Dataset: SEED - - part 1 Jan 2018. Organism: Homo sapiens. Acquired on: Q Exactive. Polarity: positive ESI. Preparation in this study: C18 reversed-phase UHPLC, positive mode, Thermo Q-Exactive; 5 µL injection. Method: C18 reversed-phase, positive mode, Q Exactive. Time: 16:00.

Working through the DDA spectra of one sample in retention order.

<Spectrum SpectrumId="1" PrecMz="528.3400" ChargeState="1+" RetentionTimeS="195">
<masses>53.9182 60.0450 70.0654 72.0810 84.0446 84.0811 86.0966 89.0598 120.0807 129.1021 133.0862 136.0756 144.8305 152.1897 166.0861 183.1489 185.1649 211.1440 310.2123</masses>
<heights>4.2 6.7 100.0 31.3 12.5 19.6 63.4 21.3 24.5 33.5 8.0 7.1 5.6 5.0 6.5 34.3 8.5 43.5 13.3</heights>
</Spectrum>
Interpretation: Likely formula C25H45N5O7 ([M+H]+, ion C25H46N5O7+). Class: Polypeptides.
Fragment ions: 60.0450: C2H6NO+; 70.0654: C4H8N+; 72.0810: C4H10N+; 84.0446: C4H6NO+; 84.0811: C5H10N+; 86.0966: C5H12N+; 120.0807: C8H10N+; 129.1021: C6H13N2O+; 136.0756: C8H10NO+; 166.0861: C9H12NO2+; 183.1489: C10H19N2O+; 185.1649: C10H21N2O+; 211.1440: C11H19N2O2+; 310.2123: C16H28N3O3+

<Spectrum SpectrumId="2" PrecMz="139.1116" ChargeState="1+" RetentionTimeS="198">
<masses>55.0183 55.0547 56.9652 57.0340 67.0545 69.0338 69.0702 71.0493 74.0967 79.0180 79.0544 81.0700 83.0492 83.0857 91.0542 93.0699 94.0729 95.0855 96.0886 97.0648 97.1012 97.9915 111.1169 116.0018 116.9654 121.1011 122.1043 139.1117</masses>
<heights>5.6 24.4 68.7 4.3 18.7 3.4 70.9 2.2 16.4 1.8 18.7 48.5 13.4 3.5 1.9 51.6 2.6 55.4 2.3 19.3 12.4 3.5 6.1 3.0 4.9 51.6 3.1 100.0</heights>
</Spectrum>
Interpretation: The ion is C9H15O+.
Chance of each structure: Trans,cis-2,6-Nonadienal, CCC=CCCC=CC=O as [M+H]+, p=0.10; 4-Hydroxynonenal, CCCCCC(O)C=CC=O as [M+H-H2O]+, p=0.05; 2-prop-2-enylcyclohexan-1-one, C=CCC1CCCCC1=O as [M+H]+, p=0.03; other, p=0.82
Fragment ions: 55.0183: C3H3O+ loss of C6H12; 55.0547: C4H7+ loss of C5H8O; 57.0340: C3H5O+ loss of C6H10; 67.0545: C5H7+ loss of C4H8O; 69.0338: C4H5O+ loss of C5H10; 69.0702: C5H9+ loss of C4H6O; 79.0544: C6H7+ loss of C3H8O; 81.0700: C6H9+ loss of C3H6O; 83.0492: C5H7O+ loss of C4H8; 83.0857: C6H11+ loss of C3H4O; 93.0699: C7H9+ loss of C2H6O; 95.0855: C7H11+ loss of C2H4O; 97.0648: C6H9O+ loss of C3H6; 97.1012: C7H13+ loss of C2H2O; 111.1169: C8H15+ loss of CO; 121.1011: C9H13+ loss of H2O; 139.1117: C9H15O+ precursor

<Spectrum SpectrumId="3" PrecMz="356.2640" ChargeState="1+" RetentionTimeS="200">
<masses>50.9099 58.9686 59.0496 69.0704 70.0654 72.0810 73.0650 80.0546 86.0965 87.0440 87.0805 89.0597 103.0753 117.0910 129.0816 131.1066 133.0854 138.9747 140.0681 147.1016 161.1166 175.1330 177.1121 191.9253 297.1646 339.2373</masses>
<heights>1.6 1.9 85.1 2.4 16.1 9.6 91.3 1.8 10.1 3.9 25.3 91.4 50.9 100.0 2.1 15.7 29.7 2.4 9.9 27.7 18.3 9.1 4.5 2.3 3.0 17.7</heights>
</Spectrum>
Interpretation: Likely formula C16H34O7 ([M+NH4]+, ion C16H38NO7+). Class: Organooxygen compounds.
Fragment ions: 59.0496: C3H7O+; 73.0650: C4H9O+; 87.0805: C5H11O+; 89.0597: C4H9O2+; 103.0753: C5H11O2+; 117.0910: C6H13O2+; 131.1066: C7H15O2+; 133.0854: C6H13O3+; 147.1016: C7H15O3+; 161.1166: C8H17O3+ loss of C8H21NO4; 175.1330: C9H19O3+ loss of C7H19NO4; 177.1121: C8H17O4+ loss of C8H21NO3; 339.2373: C16H35O7+ loss of NH3

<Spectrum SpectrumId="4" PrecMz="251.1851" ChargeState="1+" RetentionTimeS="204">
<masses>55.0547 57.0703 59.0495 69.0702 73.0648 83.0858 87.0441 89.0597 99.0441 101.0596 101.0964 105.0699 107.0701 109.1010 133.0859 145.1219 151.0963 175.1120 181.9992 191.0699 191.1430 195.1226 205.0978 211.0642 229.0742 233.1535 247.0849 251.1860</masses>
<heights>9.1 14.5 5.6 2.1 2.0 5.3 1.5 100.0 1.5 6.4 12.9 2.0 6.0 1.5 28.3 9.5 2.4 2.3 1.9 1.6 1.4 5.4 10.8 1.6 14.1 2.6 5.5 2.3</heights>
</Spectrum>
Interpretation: [M+H]+ of C12H26O5. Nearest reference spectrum Tetraethyleneglycol monobutyl ether, OCCOCCOCCOCCOCCCC; the fit is partial, so an isomer is as likely.
Fragment ions: 55.0547: C4H7+ loss of C8H20O5; 57.0703: C4H9+ loss of C8H18O5; 59.0495: C3H7O+ loss of C9H20O4; 73.0648: C4H9O+ loss of C8H18O4; 83.0858: C6H11+ loss of C6H16O5; 87.0441: C4H7O2+ loss of C8H20O3; 89.0597: C4H9O2+ loss of C8H18O3; 101.0964: C6H13O+ loss of C6H14O4; 107.0701: C4H11O3+ loss of C8H16O2; 133.0859: C6H13O3+ loss of C6H14O2; 145.1219: C8H17O2+ loss of C4H10O3; 151.0963: C6H15O4+ loss of C6H12O; 195.1226: C8H19O5+ loss of C4H8; 251.1860: C12H27O5+ precursor

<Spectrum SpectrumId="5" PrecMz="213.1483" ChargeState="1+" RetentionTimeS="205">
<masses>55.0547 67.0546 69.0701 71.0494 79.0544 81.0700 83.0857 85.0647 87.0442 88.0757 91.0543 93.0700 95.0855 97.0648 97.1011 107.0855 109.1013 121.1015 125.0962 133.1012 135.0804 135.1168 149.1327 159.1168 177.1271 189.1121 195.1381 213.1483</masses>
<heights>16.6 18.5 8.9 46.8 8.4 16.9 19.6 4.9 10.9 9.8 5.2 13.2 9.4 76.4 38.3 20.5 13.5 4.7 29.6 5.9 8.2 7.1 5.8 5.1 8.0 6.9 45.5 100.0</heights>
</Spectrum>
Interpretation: The ion is C12H21O3+.
Fragment ions: 55.0547: C4H7+ loss of C8H14O3; 67.0546: C5H7+ loss of C7H14O3; 69.0701: C5H9+ loss of C7H12O3; 71.0494: C4H7O+ loss of C8H14O2; 79.0544: C6H7+ loss of C6H14O3; 81.0700: C6H9+ loss of C6H12O3; 83.0857: C6H11+ loss of C6H10O3; 85.0647: C5H9O+ loss of C7H12O2; 87.0442: C4H7O2+ loss of C8H14O; 91.0543: C7H7+ loss of C5H14O3; 93.0700: C7H9+ loss of C5H12O3; 95.0855: C7H11+ loss of C5H10O3; 97.0648: C6H9O+ loss of C6H12O2; 97.1011: C7H13+ loss of C5H8O3; 107.0855: C8H11+ loss of C4H10O3; 109.1013: C8H13+ loss of C4H8O3; 121.1015: C9H13+ loss of C3H8O3; 125.0962: C8H13O+ loss of C4H8O2; 133.1012: C10H13+ loss of C2H8O3; 135.0804: C9H11O+ loss of C3H10O2; 135.1168: C10H15+ loss of C2H6O3; 149.1327: C11H17+ loss of CH2O2 + H2O; 159.1168: C12H15+ loss of 3 H2O; 177.1271: C12H17O+ loss of 2 H2O; 195.1381: C12H19O2+ loss of H2O; 213.1483: C12H21O3+ precursor

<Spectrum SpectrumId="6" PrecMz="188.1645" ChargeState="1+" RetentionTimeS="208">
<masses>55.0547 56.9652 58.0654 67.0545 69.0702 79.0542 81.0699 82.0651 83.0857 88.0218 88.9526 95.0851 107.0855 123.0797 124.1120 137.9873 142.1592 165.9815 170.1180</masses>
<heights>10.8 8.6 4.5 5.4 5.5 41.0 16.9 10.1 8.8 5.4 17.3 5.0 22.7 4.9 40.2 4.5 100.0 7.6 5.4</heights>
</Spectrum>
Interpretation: Likely formula C10H21NO2 ([M+H]+, ion C10H22NO2+).
Chance of each structure for C10H21NO2 [M+H]+: 2-Aminodecanoic acid, CCCCCCCCC(N)C(=O)O, p=0.39; other, p=0.61
Fragment ions: 55.0547: C4H7+ loss of C6H15NO2; 58.0654: C3H8N+ loss of C7H14O2; 67.0545: C5H7+ loss of C5H15NO2; 69.0702: C5H9+ loss of C5H13NO2; 79.0542: C6H7+ loss of C4H15NO2; 81.0699: C6H9+ loss of C4H13NO2; 82.0651: C5H8N+ loss of C5H14O2; 83.0857: C6H11+ loss of C4H11NO2; 95.0851: C7H11+ loss of C3H11NO2; 107.0855: C8H11+ loss of C2H11NO2; 124.1120: C8H14N+ loss of C2H8O2; 142.1592: C9H20N+ loss of CH2O2

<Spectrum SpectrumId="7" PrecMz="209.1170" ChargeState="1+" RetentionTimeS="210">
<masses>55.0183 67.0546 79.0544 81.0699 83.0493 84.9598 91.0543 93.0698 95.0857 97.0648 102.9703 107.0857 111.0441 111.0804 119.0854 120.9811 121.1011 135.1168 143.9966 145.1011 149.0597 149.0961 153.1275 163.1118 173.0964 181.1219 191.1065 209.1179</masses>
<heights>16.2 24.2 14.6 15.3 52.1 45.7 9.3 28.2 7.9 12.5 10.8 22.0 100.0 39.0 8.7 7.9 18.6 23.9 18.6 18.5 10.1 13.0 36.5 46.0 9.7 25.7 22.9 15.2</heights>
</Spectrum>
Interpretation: The ion is C12H17O3+.
Fragment ions: 55.0183: C3H3O+ loss of C9H14O2; 67.0546: C5H7+ loss of C7H10O3; 79.0544: C6H7+ loss of C6H10O3; 81.0699: C6H9+ loss of C6H8O3; 83.0493: C5H7O+ loss of C7H10O2; 91.0543: C7H7+ loss of C5H10O3; 93.0698: C7H9+ loss of C5H8O3; 95.0857: C7H11+ loss of C5H6O3; 97.0648: C6H9O+ loss of C6H8O2; 107.0857: C8H11+ loss of C4H6O3; 111.0441: C6H7O2+ loss of C6H10O; 111.0804: C7H11O+ loss of C5H6O2; 119.0854: C9H11+ loss of C3H6O3; 121.1011: C9H13+ loss of C3H4O3; 135.1168: C10H15+ loss of C2H2O3; 145.1011: C11H13+ loss of CH2O2 + H2O; 149.0597: C9H9O2+ loss of C3H8O; 149.0961: C10H13O+ loss of C2H4O2; 153.1275: C10H17O+ loss of C2O2; 163.1118: C11H15O+ loss of CH2O2; 173.0964: C12H13O+ loss of 2 H2O; 181.1219: C11H17O2+ loss of CO; 191.1065: C12H15O2+ loss of H2O; 209.1179: C12H17O3+ precursor

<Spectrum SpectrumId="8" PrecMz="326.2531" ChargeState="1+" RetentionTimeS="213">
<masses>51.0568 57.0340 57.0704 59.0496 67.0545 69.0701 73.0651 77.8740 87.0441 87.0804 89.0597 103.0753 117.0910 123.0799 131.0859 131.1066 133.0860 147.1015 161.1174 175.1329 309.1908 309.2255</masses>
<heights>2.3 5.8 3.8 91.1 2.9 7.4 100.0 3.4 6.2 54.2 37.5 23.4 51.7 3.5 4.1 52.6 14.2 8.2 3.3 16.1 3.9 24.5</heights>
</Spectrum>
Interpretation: Likely formula C15H32O6 ([M+NH4]+, ion C15H36NO6+).
Chance of each structure for C15H32O6 [M+NH4]+: CCCOCCOCCOCCOCCOCCOCC, p=0.44; other, p=0.56
Fragment ions: 57.0340: C3H5O+; 59.0496: C3H7O+; 69.0701: C5H9+; 73.0651: C4H9O+; 87.0441: C4H7O2+; 87.0804: C5H11O+; 89.0597: C4H9O2+; 103.0753: C5H11O2+; 117.0910: C6H13O2+; 131.0859: C10H11+ loss of C5H25NO6; 131.1066: C7H15O2+ loss of C8H21NO4; 133.0860: C6H13O3+ loss of C9H23NO3; 147.1015: C7H15O3+ loss of C8H21NO3; 175.1329: C9H19O3+ loss of C6H17NO3

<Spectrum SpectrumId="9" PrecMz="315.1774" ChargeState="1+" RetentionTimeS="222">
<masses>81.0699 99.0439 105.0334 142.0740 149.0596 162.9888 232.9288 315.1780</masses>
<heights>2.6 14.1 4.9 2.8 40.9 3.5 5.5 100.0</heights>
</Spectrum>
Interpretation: The ion is C14H28NaO6+. Another ion of the same compound would help confirm this.
Fragment ions: 81.0699: C6H9+; 99.0439: C5H7O2+; 105.0334: C7H5O+; 149.0596: C9H9O2+ loss of C5H19NaO4; 315.1780: C14H28NaO6+ precursor

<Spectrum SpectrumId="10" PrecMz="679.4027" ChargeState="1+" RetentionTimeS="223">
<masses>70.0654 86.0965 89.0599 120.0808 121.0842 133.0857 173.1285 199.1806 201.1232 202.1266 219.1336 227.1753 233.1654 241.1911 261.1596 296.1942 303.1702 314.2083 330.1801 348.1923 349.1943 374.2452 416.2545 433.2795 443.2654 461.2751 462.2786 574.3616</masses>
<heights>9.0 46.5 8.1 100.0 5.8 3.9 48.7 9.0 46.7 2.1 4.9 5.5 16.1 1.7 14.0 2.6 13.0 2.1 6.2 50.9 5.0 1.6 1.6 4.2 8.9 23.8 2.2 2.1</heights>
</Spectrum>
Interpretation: Likely formula C33H54N6O9 ([M+H]+, ion C33H55N6O9+). Class: Polypeptides.
Fragment ions: 70.0654: C4H8N+; 86.0965: C5H12N+; 120.0808: C8H10N+; 173.1285: C8H17N2O2+; 199.1806: C11H23N2O+; 201.1232: C9H17N2O3+; 219.1336: C9H19N2O4+; 227.1753: C12H23N2O2+; 233.1654: C14H21N2O+; 261.1596: C15H21N2O2+; 303.1702: C17H23N2O3+; 348.1923: C18H26N3O4+

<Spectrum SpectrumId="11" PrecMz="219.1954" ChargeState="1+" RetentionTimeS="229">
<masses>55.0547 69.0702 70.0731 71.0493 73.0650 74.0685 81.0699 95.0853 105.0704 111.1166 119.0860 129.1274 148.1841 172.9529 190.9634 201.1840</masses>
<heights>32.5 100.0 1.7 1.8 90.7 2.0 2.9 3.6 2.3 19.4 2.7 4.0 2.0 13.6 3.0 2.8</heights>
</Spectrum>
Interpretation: Likely formula C12H26O3 ([M+H]+, ion C12H27O3+).
Chance of each structure for C12H26O3 [M+H]+: 8-(4-hydroxybutoxy)octan-1-ol, OCCCCCCCCOCCCCO, p=0.11; other, p=0.89
Fragment ions: 55.0547: C4H7+ loss of C8H20O3; 69.0702: C5H9+ loss of C7H18O3; 73.0650: C4H9O+ loss of C8H18O2; 111.1166: C8H15+ loss of C4H12O3

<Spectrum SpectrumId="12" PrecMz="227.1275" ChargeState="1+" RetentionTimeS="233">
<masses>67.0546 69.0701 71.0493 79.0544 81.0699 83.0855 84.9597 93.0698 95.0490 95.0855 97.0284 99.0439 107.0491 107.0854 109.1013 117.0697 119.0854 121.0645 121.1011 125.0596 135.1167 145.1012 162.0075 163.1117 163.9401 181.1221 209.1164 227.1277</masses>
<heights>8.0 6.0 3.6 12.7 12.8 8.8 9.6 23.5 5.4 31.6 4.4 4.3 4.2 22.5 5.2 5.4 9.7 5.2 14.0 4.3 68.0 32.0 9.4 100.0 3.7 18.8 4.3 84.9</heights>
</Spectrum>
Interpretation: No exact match. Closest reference: Dodecanedioic acid, O=C(O)CCCCCCCCCCC(=O)O ([M+H]+ 231.1591), shifted by -4.0313 (-H4). That gives C12H18O4 ([M+H]+). The formula is firmer than the structure.
Fragment ions: 67.0546: C5H7+ loss of C7H12O4; 69.0701: C5H9+ loss of C7H10O4; 71.0493: C4H7O+ loss of C8H12O3; 79.0544: C6H7+ loss of C6H12O4; 81.0699: C6H9+ loss of C6H10O4; 83.0855: C6H11+ loss of C6H8O4; 93.0698: C7H9+ loss of C5H10O4; 95.0490: C6H7O+ loss of C6H12O3; 95.0855: C7H11+ loss of C5H8O4; 97.0284: C5H5O2+ loss of C7H14O2; 107.0491: C7H7O+ loss of C5H12O3; 107.0854: C8H11+ loss of C4H8O4; 109.1013: C8H13+ loss of C4H6O4; 117.0697: C9H9+ loss of C3H10O4; 119.0854: C9H11+ loss of C3H8O4; 121.0645: C8H9O+ loss of C4H10O3; 121.1011: C9H13+ loss of C3H6O4; 125.0596: C7H9O2+ loss of C5H10O2; 135.1167: C10H15+ loss of C2H4O4; 145.1012: C11H13+ loss of CH6O4; 163.1117: C11H15O+ loss of CH2O2 + H2O; 181.1221: C11H17O2+ loss of CH2O2; 209.1164: C12H17O3+ loss of H2O; 227.1277: C12H19O4+ precursor

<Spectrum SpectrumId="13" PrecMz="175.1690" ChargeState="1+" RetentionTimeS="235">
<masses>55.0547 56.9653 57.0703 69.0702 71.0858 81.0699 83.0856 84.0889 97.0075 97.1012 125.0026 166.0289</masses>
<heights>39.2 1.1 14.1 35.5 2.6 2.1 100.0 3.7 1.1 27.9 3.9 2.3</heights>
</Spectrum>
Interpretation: Likely formula C10H22O2 ([M+H]+, ion C10H23O2+). Class: Fatty Acyls.
Chance of each structure for C10H22O2 [M+H]+: 1,10-Decanediol, OCCCCCCCCCCO, p=0.07; 3,7-dimethyloctane-1,7-diol, CC(CCO)CCCC(C)(C)O, p=0.04; other, p=0.89
Fragment ions: 55.0547: C4H7+ loss of C6H16O2; 57.0703: C4H9+ loss of C6H14O2; 69.0702: C5H9+ loss of C5H14O2; 83.0856: C6H11+ loss of C4H12O2; 97.1012: C7H13+ loss of C3H10O2

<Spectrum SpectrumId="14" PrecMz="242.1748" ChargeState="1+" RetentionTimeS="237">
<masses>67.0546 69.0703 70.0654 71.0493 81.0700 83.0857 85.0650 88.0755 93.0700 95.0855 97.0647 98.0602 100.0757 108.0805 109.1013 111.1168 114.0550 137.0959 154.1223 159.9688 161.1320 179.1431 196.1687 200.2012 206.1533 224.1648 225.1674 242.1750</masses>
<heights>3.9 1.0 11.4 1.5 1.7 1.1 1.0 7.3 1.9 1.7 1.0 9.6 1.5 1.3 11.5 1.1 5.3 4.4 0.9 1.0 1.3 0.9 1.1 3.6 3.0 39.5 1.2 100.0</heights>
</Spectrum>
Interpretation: The ion is C13H24NO3+.
Fragment ions: 67.0546: C5H7+ loss of C8H17NO3; 70.0654: C4H8N+ loss of C9H16O3; 81.0700: C6H9+ loss of C7H15NO3; 88.0755: C4H10NO+ loss of C9H14O2; 93.0700: C7H9+ loss of C6H15NO3; 95.0855: C7H11+ loss of C6H13NO3; 98.0602: C5H8NO+ loss of C8H16O2; 109.1013: C8H13+ loss of C5H11NO3; 114.0550: C5H8NO2+ loss of C8H16O; 137.0959: C9H13O+ loss of C4H11NO2; 206.1533: C13H20NO+ loss of 2 H2O; 224.1648: C13H22NO2+ loss of H2O; 242.1750: C13H24NO3+ precursor

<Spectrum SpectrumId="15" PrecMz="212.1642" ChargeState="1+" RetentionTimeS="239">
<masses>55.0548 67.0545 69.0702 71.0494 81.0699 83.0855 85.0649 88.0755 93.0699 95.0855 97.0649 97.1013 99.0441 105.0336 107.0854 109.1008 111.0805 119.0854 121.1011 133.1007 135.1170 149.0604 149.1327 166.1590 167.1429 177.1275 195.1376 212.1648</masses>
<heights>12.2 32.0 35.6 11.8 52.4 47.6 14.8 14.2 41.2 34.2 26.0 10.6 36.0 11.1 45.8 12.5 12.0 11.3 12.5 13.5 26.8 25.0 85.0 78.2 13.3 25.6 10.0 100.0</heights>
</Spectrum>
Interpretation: The ion is C12H22NO2+.
Fragment ions: 55.0548: C4H7+ loss of C8H15NO2; 67.0545: C5H7+ loss of C7H15NO2; 69.0702: C5H9+ loss of C7H13NO2; 71.0494: C4H7O+ loss of C8H15NO; 81.0699: C6H9+ loss of C6H13NO2; 83.0855: C6H11+ loss of C6H11NO2; 85.0649: C5H9O+ loss of C7H13NO; 88.0755: C4H10NO+ loss of C8H12O; 93.0699: C7H9+ loss of C5H13NO2; 95.0855: C7H11+ loss of C5H11NO2; 97.0649: C6H9O+ loss of C6H13NO; 97.1013: C7H13+ loss of C5H9NO2; 99.0441: C5H7O2+ loss of C7H15N; 105.0336: C7H5O+ loss of C5H17NO; 107.0854: C8H11+ loss of C4H11NO2; 109.1008: C8H13+ loss of C4H9NO2; 111.0805: C7H11O+ loss of C5H11NO; 119.0854: C9H11+ loss of C3H11NO2; 121.1011: C9H13+ loss of C3H9NO2; 133.1007: C10H13+ loss of C2H9NO2; 135.1170: C10H15+ loss of C2H7NO2; 149.1327: C11H17+ loss of CH5NO2; 166.1590: C11H20N+ loss of CH2O2; 167.1429: C11H19O+ loss of CH3NO; 177.1275: C12H17O+ loss of H2O + NH3; 195.1376: C12H19O2+ loss of NH3; 212.1648: C12H22NO2+ precursor

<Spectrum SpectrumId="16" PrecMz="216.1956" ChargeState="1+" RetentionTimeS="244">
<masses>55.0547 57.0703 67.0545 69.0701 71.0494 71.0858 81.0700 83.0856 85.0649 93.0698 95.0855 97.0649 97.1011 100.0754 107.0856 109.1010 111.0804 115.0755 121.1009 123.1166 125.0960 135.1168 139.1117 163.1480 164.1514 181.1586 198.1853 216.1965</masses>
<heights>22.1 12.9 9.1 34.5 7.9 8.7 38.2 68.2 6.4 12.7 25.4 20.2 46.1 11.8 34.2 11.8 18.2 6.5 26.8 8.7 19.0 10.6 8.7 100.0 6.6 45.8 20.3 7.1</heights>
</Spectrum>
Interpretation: The ion is C12H26NO2+. Class: Fatty Acyls.
Fragment ions: 55.0547: C4H7+ loss of C8H19NO2; 57.0703: C4H9+ loss of C8H17NO2; 67.0545: C5H7+ loss of C7H19NO2; 69.0701: C5H9+ loss of C7H17NO2; 71.0494: C4H7O+ loss of C8H19NO; 71.0858: C5H11+ loss of C7H15NO2; 81.0700: C6H9+ loss of C6H17NO2; 83.0856: C6H11+ loss of C6H15NO2; 85.0649: C5H9O+ loss of C7H17NO; 93.0698: C7H9+ loss of C5H17NO2; 95.0855: C7H11+ loss of C5H15NO2; 97.0649: C6H9O+ loss of C6H17NO; 97.1011: C7H13+ loss of C5H13NO2; 100.0754: C5H10NO+ loss of C7H16O; 107.0856: C8H11+ loss of C4H15NO2; 109.1010: C8H13+ loss of C4H13NO2; 111.0804: C7H11O+ loss of C5H15NO; 115.0755: C6H11O2+ loss of C6H15N; 121.1009: C9H13+ loss of C3H13NO2; 123.1166: C9H15+ loss of C3H11NO2; 135.1168: C10H15+ loss of C2H11NO2; 139.1117: C9H15O+ loss of C3H11NO; 163.1480: C12H19+ loss of 2 H2O + NH3; 181.1586: C12H21O+ loss of H2O + NH3; 198.1853: C12H24NO+ loss of H2O; 216.1965: C12H26NO2+ precursor

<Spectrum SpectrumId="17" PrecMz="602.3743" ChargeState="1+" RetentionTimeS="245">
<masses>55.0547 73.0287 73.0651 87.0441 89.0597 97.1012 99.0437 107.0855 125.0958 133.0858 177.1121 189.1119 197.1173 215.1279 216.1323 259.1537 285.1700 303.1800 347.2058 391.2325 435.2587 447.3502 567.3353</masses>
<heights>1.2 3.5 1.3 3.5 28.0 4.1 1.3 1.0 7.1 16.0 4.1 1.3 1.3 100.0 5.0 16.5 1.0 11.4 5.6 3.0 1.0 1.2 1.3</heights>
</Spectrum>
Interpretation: Likely formula C27H52O13 ([M+NH4]+, ion C27H56NO13+).
Chance of each structure for C27H52O13 [M+NH4]+: O=C(O)CCCCCCCC(=O)OCCOCCOCCOCCOCCOCCOCCOCCOCCO (in silico), p=0.15; O=C(CCCCCCCC(=O)OCCOCCOCCOCCOCCO)OCCOCCOCCOCCO (in silico), p=0.07; other, p=0.78
Fragment ions: 89.0597: C4H9O2+; 97.1012: C7H13+; 125.0958: C8H13O+; 133.0858: C6H13O3+; 177.1121: C8H17O4+; 215.1279: C11H19O4+; 259.1537: C13H23O5+; 303.1800: C15H27O6+

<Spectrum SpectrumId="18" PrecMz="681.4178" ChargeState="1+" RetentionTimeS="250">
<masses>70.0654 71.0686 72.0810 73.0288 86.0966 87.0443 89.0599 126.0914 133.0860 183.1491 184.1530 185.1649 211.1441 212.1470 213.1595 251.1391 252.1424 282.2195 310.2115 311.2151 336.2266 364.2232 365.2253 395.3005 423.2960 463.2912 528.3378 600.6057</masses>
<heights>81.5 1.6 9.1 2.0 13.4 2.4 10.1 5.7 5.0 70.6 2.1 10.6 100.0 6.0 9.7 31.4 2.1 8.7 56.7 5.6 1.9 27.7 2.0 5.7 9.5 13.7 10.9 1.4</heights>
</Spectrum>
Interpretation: Likely formula C33H56N6O9 ([M+H]+, ion C33H57N6O9+).
Fragment ions: 70.0654: C4H8N+; 72.0810: C4H10N+; 86.0966: C5H12N+; 126.0914: C7H12NO+; 183.1491: C10H19N2O+; 185.1649: C10H21N2O+; 211.1441: C11H19N2O2+; 213.1595: C11H21N2O2+; 251.1391: C13H19N2O3+; 310.2115: C16H28N3O3+; 364.2232: C19H30N3O4+; 528.3378: C25H46N5O7+ loss of C8H11NO2

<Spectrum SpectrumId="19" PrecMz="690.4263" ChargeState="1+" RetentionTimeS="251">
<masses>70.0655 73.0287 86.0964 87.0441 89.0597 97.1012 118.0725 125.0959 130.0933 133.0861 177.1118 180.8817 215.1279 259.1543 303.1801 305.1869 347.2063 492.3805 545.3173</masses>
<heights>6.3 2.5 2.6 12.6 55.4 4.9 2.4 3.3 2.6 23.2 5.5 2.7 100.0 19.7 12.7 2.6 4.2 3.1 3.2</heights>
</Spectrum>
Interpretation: Likely formula C31H60O15 ([M+NH4]+, ion C31H64NO15+).
Chance of each structure for C31H60O15 [M+NH4]+: O=C(O)CCCCCCCC(=O)OCCOCCOCCOCCOCCOCCOCCOCCOCCOCCOCCO (in silico), p=0.20; other, p=0.80
Fragment ions: 87.0441: C4H7O2+; 89.0597: C4H9O2+; 97.1012: C7H13+; 133.0861: C6H13O3+; 177.1118: C8H17O4+; 215.1279: C11H19O4+; 259.1543: C13H23O5+; 303.1801: C15H27O6+; 347.2063: C17H31O7+

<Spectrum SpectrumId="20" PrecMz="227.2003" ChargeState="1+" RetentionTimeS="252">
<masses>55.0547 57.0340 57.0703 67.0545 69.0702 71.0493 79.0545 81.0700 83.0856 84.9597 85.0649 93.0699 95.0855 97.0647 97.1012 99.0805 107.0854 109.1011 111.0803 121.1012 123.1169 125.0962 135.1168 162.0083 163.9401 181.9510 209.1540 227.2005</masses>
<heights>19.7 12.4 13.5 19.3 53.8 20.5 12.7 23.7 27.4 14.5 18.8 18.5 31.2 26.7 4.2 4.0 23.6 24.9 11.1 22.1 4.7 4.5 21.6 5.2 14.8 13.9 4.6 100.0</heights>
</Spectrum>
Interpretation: The ion is C14H27O2+. Class: Fatty Acyls.
Fragment ions: 55.0547: C4H7+ loss of C10H20O2; 57.0340: C3H5O+ loss of C11H22O; 57.0703: C4H9+ loss of C10H18O2; 67.0545: C5H7+ loss of C9H20O2; 69.0702: C5H9+ loss of C9H18O2; 71.0493: C4H7O+ loss of C10H20O; 79.0545: C6H7+ loss of C8H20O2; 81.0700: C6H9+ loss of C8H18O2; 83.0856: C6H11+ loss of C8H16O2; 85.0649: C5H9O+ loss of C9H18O; 93.0699: C7H9+ loss of C7H18O2; 95.0855: C7H11+ loss of C7H16O2; 97.0647: C6H9O+ loss of C8H18O; 97.1012: C7H13+ loss of C7H14O2; 99.0805: C6H11O+ loss of C8H16O; 107.0854: C8H11+ loss of C6H16O2; 109.1011: C8H13+ loss of C6H14O2; 111.0803: C7H11O+ loss of C7H16O; 121.1012: C9H13+ loss of C5H14O2; 123.1169: C9H15+ loss of C5H12O2; 125.0962: C8H13O+ loss of C6H14O; 227.2005: C14H27O2+ precursor

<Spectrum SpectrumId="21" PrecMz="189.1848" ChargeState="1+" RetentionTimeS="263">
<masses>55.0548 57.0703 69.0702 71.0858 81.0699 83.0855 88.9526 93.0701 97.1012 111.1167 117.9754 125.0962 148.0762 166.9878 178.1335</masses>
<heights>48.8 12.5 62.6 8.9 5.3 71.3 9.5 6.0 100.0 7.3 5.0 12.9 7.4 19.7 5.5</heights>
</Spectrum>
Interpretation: Likely formula C11H24O2 ([M+H]+, ion C11H25O2+). Class: Fatty Acyls.
Fragment ions: 55.0548: C4H7+ loss of C7H18O2; 57.0703: C4H9+ loss of C7H16O2; 69.0702: C5H9+ loss of C6H16O2; 71.0858: C5H11+ loss of C6H14O2; 81.0699: C6H9+ loss of C5H16O2; 83.0855: C6H11+ loss of C5H14O2; 97.1012: C7H13+ loss of C4H12O2; 111.1167: C8H15+ loss of C3H10O2

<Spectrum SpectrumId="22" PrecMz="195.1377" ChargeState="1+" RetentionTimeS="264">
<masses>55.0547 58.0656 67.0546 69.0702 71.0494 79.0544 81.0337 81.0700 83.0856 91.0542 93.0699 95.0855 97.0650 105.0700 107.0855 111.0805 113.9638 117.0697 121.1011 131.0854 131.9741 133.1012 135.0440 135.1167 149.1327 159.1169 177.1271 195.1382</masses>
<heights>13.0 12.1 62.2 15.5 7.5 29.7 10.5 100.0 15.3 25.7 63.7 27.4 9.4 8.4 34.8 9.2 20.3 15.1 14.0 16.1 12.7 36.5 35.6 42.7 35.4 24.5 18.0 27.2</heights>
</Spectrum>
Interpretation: The ion is C12H19O2+.
Fragment ions: 55.0547: C4H7+ loss of C8H12O2; 67.0546: C5H7+ loss of C7H12O2; 69.0702: C5H9+ loss of C7H10O2; 71.0494: C4H7O+ loss of C8H12O; 79.0544: C6H7+ loss of C6H12O2; 81.0337: C5H5O+ loss of C7H14O; 81.0700: C6H9+ loss of C6H10O2; 83.0856: C6H11+ loss of C6H8O2; 91.0542: C7H7+ loss of C5H12O2; 93.0699: C7H9+ loss of C5H10O2; 95.0855: C7H11+ loss of C5H8O2; 97.0650: C6H9O+ loss of C6H10O; 105.0700: C8H9+ loss of C4H10O2; 107.0855: C8H11+ loss of C4H8O2; 111.0805: C7H11O+ loss of C5H8O; 117.0697: C9H9+ loss of C3H10O2; 121.1011: C9H13+ loss of C3H6O2; 131.0854: C10H11+ loss of C2H8O2; 133.1012: C10H13+ loss of C2H6O2; 135.1167: C10H15+ loss of C2H4O2; 149.1327: C11H17+ loss of CH2O2; 159.1169: C12H15+ loss of 2 H2O; 177.1271: C12H17O+ loss of H2O; 195.1382: C12H19O2+ precursor
